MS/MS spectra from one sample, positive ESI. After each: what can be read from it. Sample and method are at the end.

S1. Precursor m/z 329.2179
60.0561 71
70.0655 162 C4H8N+
95.0856 123
109.1013 67
112.0870 90 C5H10N3+
115.0867 49 C5H11N2O+
116.0707 104 C5H10NO2+
119.0856 65
137.0961 91 C9H13O+
155.1068 462 C9H15O2+
158.0926 237 C6H12N3O2+
175.1191 378 C6H15N4O2+
251.1755 45 C14H23N2O2+
283.1211 54
301.1318 83
311.2071 40 C15H27N4O3+
312.1907 39 C15H26N3O4+
329.2183 999 precursor
Which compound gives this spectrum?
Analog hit: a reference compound | CCCC=CC(=O)NC(CCCNC(=N)N)C(=O)O | [M+H]+ | delta +58.0419 | +C3H6O. 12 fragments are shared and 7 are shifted. Ion C15H29N4O4+, neutral C15H28N4O4. Treat the relationship as a lead only. Elutes at 2.5 min.

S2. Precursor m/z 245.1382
55.0548 200 C4H7+
57.0340 153 C3H5O+
67.0546 124 C5H7+
69.0339 66 C4H5O+
79.0545 78 C6H7+
81.0701 82 C6H9+
83.0857 236 C6H11+
97.1013 834 C7H13+
107.0856 213 C8H11+
109.1012 54 C8H13+
125.0962 999
135.0804 93 C9H11O+
143.1067 61 C8H15O2+
153.0911 78 C9H13O2+
171.1017 143 C9H15O3+
189.1122 765 C9H17O4+
227.1281 216 C12H19O4+
245.1385 574 precursor
Annotation?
Composition C12H21O5+; not identified further. (p = 1.00). Elutes at 2.5 min.

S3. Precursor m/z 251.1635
69.0703 326 C5H9+
85.0650 586 C5H9O+
93.0700 822 C7H9+
95.0856 362 C7H11+
99.0441 353 C5H7O2+
105.0700 549 C8H9+
109.0649 999 C7H9O+
123.0805 849
133.1013 745
141.0910 337 C8H13O2+
151.0704 382
151.1119 520 C10H15O+
169.0864 345 C9H13O3+
175.0756 452
175.1119 550 C12H15O+
191.1069 340 C12H15O2+
233.1175 663
233.1537 337 C15H21O2+
Annotation?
Composition C15H23O3+; not identified further. (p = 1.00). Elutes at 2.5 min.

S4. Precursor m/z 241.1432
71.0495 215 C4H7O+
95.0492 214 C6H7O+
95.0857 182 C7H11+
99.0442 999 C5H7O2+
107.0856 262 C8H11+
109.0648 217 C7H9O+
121.1013 193
123.0805 304
125.0963 269
137.0962 248 C9H13O+
145.1014 166 C11H13+
163.1119 294 C11H15O+
165.0912 230 C10H13O2+
183.1018 554 C10H15O3+
205.1226 352 C13H17O2+
206.1541 229
223.1331 298 C13H19O3+
241.1427 220 precursor
Which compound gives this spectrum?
Ion C13H21O4+, likely [M+H]+ of C13H20O4; structure open. (p = 0.75). Elutes at 2.6 min.

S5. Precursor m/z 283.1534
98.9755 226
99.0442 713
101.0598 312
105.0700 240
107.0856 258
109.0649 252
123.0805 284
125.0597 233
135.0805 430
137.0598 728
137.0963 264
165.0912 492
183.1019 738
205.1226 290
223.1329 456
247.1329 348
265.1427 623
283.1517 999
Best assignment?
No confident match or formula. Elutes at 2.6 min.

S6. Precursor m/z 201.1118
67.0546 89 C5H7+
81.0701 252 C6H9+
86.0602 65
91.0543 147 C7H7+
93.0700 142 C7H9+
95.0856 522 C7H11+
97.0649 227 C6H9O+
101.0235 138
105.0700 80 C8H9+
109.1013 207 C8H13+
119.0856 937 C9H11+
123.0805 460
137.0962 999 C9H13O+
141.0911 160 C8H13O2+
147.0806 110 C10H11O+
155.1067 78 C9H15O2+
165.0912 130 C10H13O2+
201.1122 445 precursor
Annotation?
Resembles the [M+H]+ spectrum of FA 12:2;O2 (m/z 229.1434); the precursor differs by -C2H4. (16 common, 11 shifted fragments) Ion C10H17O4+, neutral C10H16O4. The link is tentative. Elutes at 2.6 min.

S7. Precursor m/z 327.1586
84.0810 93
103.0543 46 C8H7+
105.0700 34
109.0649 43 C7H9O+
121.0648 68 C8H9O+
131.0492 140 C9H7O+
133.0649 389 C9H9O+
135.0805 86 C9H11O+
137.0598 999 C8H9O2+
138.0632 30
145.0649 79 C10H9O+
151.0755 150 C9H11O2+
163.0755 703 C10H11O2+
164.0790 28
175.0755 35
263.1066 49 C18H15O2+
295.1324 113 C19H19O3+
327.1586 80 precursor
Annotation?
Composition C20H23O4+; not identified further. (p = 1.00). Elutes at 2.6 min.

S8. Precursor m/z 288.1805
82.0653 169 C5H8N+
98.0965 137 C6H12N+
99.0804 58 C6H11O+
105.0698 49 C8H9+
109.0649 59 C7H9O+
111.0805 43 C7H11O+
128.0706 938 C6H10NO2+
144.1019 64 C7H14NO2+
146.0812 180 C6H12NO3+
167.1068 126 C10H15O2+
174.0762 999 C7H12NO4+
207.1381 76 C13H19O2+
209.1173 88 C12H17O3+
225.1487 51 C13H21O3+
235.1329 90 C14H19O3+
242.1751 354 C13H24NO3+
253.1434 198 C14H21O4+
288.1808 81 precursor
Which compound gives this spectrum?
Ion C14H26NO5+, likely [M+H]+ of C14H25NO5; structure open. (p = 0.94). Elutes at 2.6 min.

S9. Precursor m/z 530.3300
70.0655 274 C4H8N+
72.0811 69 C4H10N+
86.0966 999 C5H12N+
112.0870 108 C5H10N3+
115.0866 129 C5H11N2O+
158.0933 73 C6H12N3O2+
171.0653 60 C8H11O4+
173.1282 67 C8H17N2O2+
175.1195 143 C6H15N4O2+
181.0496 732 C9H9O4+
182.0528 106
225.1241 131 C11H17N2O3+
253.1658 158
271.1766 250 C12H23N4O3+
301.0952 158
399.2355 59 C17H31N6O5+
417.2461 459 C17H33N6O6+
530.3302 990 precursor
Identity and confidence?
Ion C23H44N7O7+, likely [M+H]+ of C23H43N7O7; structure open. (p = 0.93). Elutes at 2.6 min.

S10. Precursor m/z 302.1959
99.0441 100 C5H7O2+
101.0598 100 C5H9O2+
107.0856 60 C8H11+
121.1012 91
123.0804 67
132.0292 123
139.1117 56 C9H15O+
149.0962 88 C10H13O+
167.1068 186 C10H15O2+
189.1274 74 C13H17O+
191.1067 92 C12H15O2+
207.1381 67 C13H19O2+
209.1174 799 C12H17O3+
231.1380 89 C15H19O2+
245.0697 58
249.1485 287 C15H21O3+
267.1589 999 C15H23O4+
268.1624 55
What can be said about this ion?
Ion C15H28NO5+, likely [M+NH4]+ of C15H24O5; structure open. (p = 0.99). Elutes at 2.6 min.

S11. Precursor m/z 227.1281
55.0548 130 C4H7+
67.0546 145 C5H7+
79.0545 81 C6H7+
81.0701 74 C6H9+
83.0857 94 C6H11+
93.0700 61 C7H9+
97.1013 352 C7H13+
105.0700 63 C8H9+
107.0856 143 C8H11+
109.1013 143 C8H13+
125.0962 500
135.0805 70 C9H11O+
151.1119 55 C10H15O+
153.0911 49 C9H13O2+
171.1018 77 C9H15O3+
189.1122 247 C9H17O4+
208.1417 50
227.1281 999 precursor
Which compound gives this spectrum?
Composition C12H19O4+; not identified further. (p = 1.00). Elutes at 2.6 min.

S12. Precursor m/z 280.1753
55.0547 59 C4H7+
67.0546 45 C5H7+
69.0338 32
81.0701 33
83.0857 92 C6H11+
97.1013 346 C7H13+
107.0856 94 C8H11+
125.0962 568
135.0805 60 C9H11O+
143.1068 40 C8H15O2+
153.0912 55 C9H13O2+
171.1018 151 C9H15O3+
189.1123 688 C9H17O4+
190.1157 31
227.1281 999 C12H19O4+
228.1314 60
245.1384 807 C12H21O5+
246.1417 50
What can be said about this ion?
Ion C12H26NO6+, likely [M+NH4]+ of C12H22O6; structure open. (p = 1.00). Elutes at 2.6 min.

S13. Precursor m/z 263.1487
55.0548 162 C4H7+
67.0546 116 C5H7+
69.0338 60 C4H5O+
79.0545 66 C6H7+
81.0700 74 C6H9+
83.0857 227 C6H11+
93.0700 52 C7H9+
97.1013 773 C7H13+
107.0855 195 C8H11+
125.0961 999
135.0804 97 C9H11O+
143.1066 68 C8H15O2+
153.0911 80 C9H13O2+
171.1016 161 C9H15O3+
189.1122 855 C9H17O4+
227.1280 910 C12H19O4+
228.1312 54
245.1383 538 C12H21O5+
Best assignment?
Level 3: C12H22O6 | [M+H]+ | MG 9:1;O2 or isomer. Elutes at 2.6 min.

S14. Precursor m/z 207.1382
71.0495 56 C4H7O+
84.9599 416
102.9703 100
105.0700 59 C8H9+
107.0856 104 C8H11+
109.0648 55 C7H9O+
119.0856 98 C9H11+
121.0649 82 C8H9O+
121.1012 55
123.0804 58
125.9864 71
143.9969 173
147.1170 98 C11H15+
149.0962 490 C10H13O+
161.0963 69 C11H13O+
165.1276 90 C11H17O+
189.1274 158 C13H17O+
207.1382 999 precursor
Annotation?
Composition C13H19O2+; not identified further. (p = 1.00). Elutes at 2.6 min.

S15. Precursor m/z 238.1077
93.0700 33
95.0491 34
95.0855 36
99.0441 41 C5H7O2+
105.0701 36
109.0649 62 C7H9O+
123.0805 62
131.0855 43 C10H11+
137.0960 33
146.0964 43 C10H12N+
150.0549 77 C8H8NO2+
161.0962 34
174.0909 40
192.1019 999 C11H14NO2+
193.1051 51
210.1126 328 C11H16NO3+
221.1173 55
238.1075 827 precursor
Which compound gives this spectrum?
Ion C12H16NO4+, likely [M+H]+ of C12H15NO4; structure open. (p = 0.90). Elutes at 2.7 min.

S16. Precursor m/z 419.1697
86.0966 68
107.0492 101 C7H7O+
145.0647 68 C10H9O+
159.0805 73
167.0704 611 C9H11O3+
173.0599 224 C11H9O2+
187.0753 66 C12H11O2+
205.0861 349 C12H13O3+
217.0862 262 C13H13O3+
247.0966 151 C14H15O4+
291.1014 61 C19H15O3+
315.0857 473 C17H15O6+
323.1276 70
330.1096 999 C18H18O6+•
331.1145 113
343.1179 82 C19H19O6+
351.1228 109 C21H19O5+
383.1494 178
Identity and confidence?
Tentative: syringaresinol (C22H26O8, [M+H]+), COc1cc(C2OCC3C(c4cc(OC)c(O)c(OC)c4)OCC23)cc(OC)c1O, or a close isomer. Elutes at 2.7 min.

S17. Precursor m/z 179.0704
55.0184 260 C3H3O+
56.9653 26
91.0543 117 C7H7+ benzyl/tropylium
95.0491 27 C6H7O+
105.0699 153 C8H9+
115.0542 25 C9H7+
119.0492 371 C8H7O+
123.0441 33 C7H7O2+ (*c1ccc(O)c(OC)c1)
133.0648 214 C9H9O+
133.1011 31
137.0600 23 C8H9O2+
146.0363 45
147.0441 999 C9H7O2+ coumaroyl acylium
148.0474 41
161.0598 589 C10H9O2+
161.0957 23
162.0633 27
179.0704 588 precursor
Best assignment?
C10H10O3, seen as [M+H]+. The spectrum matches Coniferyl aldehyde, COc1cc(C=CC=O)ccc1O (MSI level 2). Elutes at 2.7 min.

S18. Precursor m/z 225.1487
71.0495 175 C4H7O+
95.0492 53 C6H7O+
95.0856 59 C7H11+
99.0441 240 C5H7O2+
107.0856 69 C8H11+
109.0649 54 C7H9O+
119.0856 65 C9H11+
127.0754 55 C7H11O2+
137.0962 273 C9H13O+
147.1170 61 C11H15+
149.0962 172 C10H13O+
165.1276 111 C11H17O+
189.0912 111
189.1275 130 C13H17O+
207.1022 49
207.1382 999 C13H19O2+
208.1416 50
225.1479 89 precursor
What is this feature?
Composition C13H21O3+; not identified further. (p = 1.00). Elutes at 2.7 min.

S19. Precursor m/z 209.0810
55.0184 885 C3H3O+
71.0495 146
84.9598 228
93.0700 213 C7H9+
99.0441 154
103.0543 225 C8H7+
121.0648 451 C8H9O+
125.0597 154
131.0492 191 C9H7O+
133.1012 232
145.0285 367 C9H5O2+
149.0598 618 C9H9O2+
151.1119 203
153.0547 150 C8H9O3+
177.0547 999 C10H9O3+
181.0859 159
191.0703 498 C11H11O3+
209.0810 637 precursor
Which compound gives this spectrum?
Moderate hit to Sinapaldehyde, COc1cc(C=CC=O)cc(OC)c1O; C11H12O4 as [M+H]+. The formula is firmer than the structure. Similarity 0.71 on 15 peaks. Elutes at 2.7 min.

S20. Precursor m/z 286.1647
95.0856 69 C7H11+
97.0649 194 C6H9O+
99.0441 74 C5H7O2+
101.0598 193 C5H9O2+
111.0805 124 C7H11O+
113.0597 68 C6H9O2+
123.0806 83
125.0598 999 C7H9O2+
127.0754 288 C7H11O2+
129.0547 107 C6H9O3+
139.0754 152 C8H11O2+
205.1227 99 C13H17O2+
209.1174 443 C12H17O3+
215.1071 78 C14H15O2+
233.1175 118 C14H17O3+
251.1278 738 C14H19O4+
269.1382 987 C14H21O5+
270.1420 67
Annotation?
Ion C14H24NO5+, likely [M+NH4]+ of C14H20O5; structure open. (p = 0.98). Elutes at 2.7 min.
Chance of each structure for C14H20O5 [M+NH4]+: CC1(C2CCC(C3(C)CCC(=O)O3)O2)CCC(=O)O1 (0.47); not listed (0.53)

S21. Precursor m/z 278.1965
71.0495 344 C4H7O+
73.0651 289 C4H9O+
81.0701 109 C6H9+
85.0650 73 C5H9O+
93.0700 194 C7H9+
95.0856 109 C7H11+
97.0649 145 C6H9O+
99.0805 225 C6H11O+
105.0700 86 C8H9+
107.0856 134 C8H11+
109.0649 69 C7H9O+
125.0962 122
137.1325 100 C10H17+
143.1068 160 C8H15O2+
147.1170 111 C11H15+
165.1276 254 C11H17O+
183.1381 999 C11H19O2+
243.1592 393 C13H23O4+
What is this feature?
Ion C13H28NO5+, likely [M+NH4]+ of C13H24O5; structure open. (p = 0.98). Elutes at 2.7 min.

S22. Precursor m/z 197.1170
81.0701 383 C6H9+
93.0700 372 C7H9+
95.0493 322 C6H7O+
107.0857 397 C8H11+
109.0649 999 C7H9O+
109.1013 444 C8H13+
119.0857 490 C9H11+
121.0649 318 C8H9O+
133.1013 859
137.0599 646 C8H9O2+
137.0961 784 C9H13O+
151.0393 546
151.0756 404 C9H11O2+
151.1118 580 C10H15O+
161.0963 391 C11H13O+
179.0706 380
179.1067 901 C11H15O2+
197.1169 646 precursor
Annotation?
Composition C11H17O3+; not identified further. (p = 0.99). Elutes at 2.7 min.

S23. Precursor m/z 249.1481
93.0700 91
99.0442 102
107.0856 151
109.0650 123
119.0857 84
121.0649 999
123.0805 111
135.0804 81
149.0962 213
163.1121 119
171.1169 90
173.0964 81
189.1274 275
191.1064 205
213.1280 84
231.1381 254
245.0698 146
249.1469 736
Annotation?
Unknown. Elutes at 2.7 min.

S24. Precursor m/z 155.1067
55.0548 228 C4H7+
56.9653 267
67.0546 491 C5H7+
71.0495 228 C4H7O+
71.0859 327 C5H11+
72.9375 448
84.0446 192
85.0286 237 C4H5O2+
90.9479 182
93.0700 229 C7H9+
95.0492 351 C6H7O+
95.0856 999 C7H11+
97.0649 154 C6H9O+
109.1013 700 C8H13+
113.9638 771
131.9743 465
132.0438 230
155.1068 234 precursor
Identity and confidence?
Composition C9H15O2+; not identified further. (p = 1.00). Elutes at 2.7 min.

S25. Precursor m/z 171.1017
55.0184 84 C3H3O+
55.0548 999 C4H7+
67.0546 165 C5H7+
69.0339 98 C4H5O+
69.0702 161 C5H9+
79.0545 199 C6H7+
81.0701 199 C6H9+
83.0493 70 C5H7O+
83.0857 628 C6H11+
89.0711 36
93.0700 76 C7H9+
97.1013 988 C7H13+
98.1045 35
107.0856 261 C8H11+
111.0805 39
125.0961 278
135.0804 48 C9H11O+
153.0910 36
Annotation?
Composition C9H15O3+; not identified further. (p = 1.00). Elutes at 2.7 min.

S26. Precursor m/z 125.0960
55.0184 141 C3H3O+
55.0548 865 C4H7+
67.0546 149 C5H7+
69.0339 85 C4H5O+
69.0703 226 C5H9+
79.0545 249 C6H7+
81.0145 84
81.0701 400 C6H9+
83.0493 146 C5H7O+
83.0857 118 C6H11+
84.9599 246
90.0197 78
91.0544 39 C7H7+
97.0649 74 C6H9O+
97.1013 423 C7H13+
102.9704 55
107.0856 314 C8H11+
125.0962 999
Best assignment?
Composition C8H13O+; not identified further. (p = 1.00). Elutes at 2.7 min.

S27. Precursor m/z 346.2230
71.0495 284 C4H7O+
95.0492 320 C6H7O+
95.0856 320 C7H11+
99.0441 508 C5H7O2+
105.0699 323 C8H9+
107.0856 741 C8H11+
121.0649 288 C8H9O+
123.0805 367
125.0599 340 C7H9O2+
125.0961 718
143.1068 727 C8H15O2+
153.0911 913 C9H13O2+
193.1224 326
209.1171 482
211.1329 999 C12H19O3+
229.1428 364 C12H21O4+
293.1745 981 C17H25O4+
311.1843 696 C17H27O5+
Best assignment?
Ion C17H32NO6+, likely [M+NH4]+ of C17H28O6; structure open. (p = 0.95). Elutes at 2.8 min.

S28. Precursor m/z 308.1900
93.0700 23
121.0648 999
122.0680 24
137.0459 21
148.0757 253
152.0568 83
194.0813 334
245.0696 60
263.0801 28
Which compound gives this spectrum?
Unknown. Elutes at 2.8 min.

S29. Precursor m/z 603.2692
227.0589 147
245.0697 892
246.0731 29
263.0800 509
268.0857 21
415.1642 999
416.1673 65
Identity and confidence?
No confident match or formula. Elutes at 2.8 min.

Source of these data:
Organism or sample type: Homo sapiens
Mass spectrometer: Q Exactive
Material: vagina
Method: C18 positive ESI, Q Exactive
Clinical group: healthy
Extract: ethanol-water (9:1)
Project: Amerindians UrbanizationGradient
Keywords: feces, urine, skin, urban
